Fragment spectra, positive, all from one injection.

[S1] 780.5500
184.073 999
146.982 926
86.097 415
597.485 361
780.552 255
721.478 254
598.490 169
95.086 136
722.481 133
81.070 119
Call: Composition C42H80NNaO8P+; not identified further. Estimated probability 0.99. Retention 424 s.
Peak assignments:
  81.070 C6H9+
  86.097 C5H12N+
  95.086 C7H11+
  146.982 C2H5NaO4P+
  721.478 C39H71NaO8P+ (C3H9N lost)
  780.552 C42H80NNaO8P+ (precursor)

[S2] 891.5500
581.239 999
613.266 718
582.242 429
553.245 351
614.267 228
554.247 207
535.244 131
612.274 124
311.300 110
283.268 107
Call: No confident match or formula. Retention 410 s.

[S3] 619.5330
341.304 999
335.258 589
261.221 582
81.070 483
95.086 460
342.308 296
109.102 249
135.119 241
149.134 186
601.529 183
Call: Likely formula C39H70O5 ([M+H]+, ion C39H71O5+). Estimated probability 0.97. Retention 418 s.
Peak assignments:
  81.070 C6H9+
  95.086 C7H11+
  109.102 C8H13+
  261.221 C18H29O+
  335.258 C21H35O3+
  341.304 C21H41O3+

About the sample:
Organism: Zea mays
Acquired on: Q-Exactive
This injection: health: infected; method: Q-Exactive LC-MS/MS
Project: 3D-Maize I
Keywords: Maize, Metabolomics, LC-MS/MS
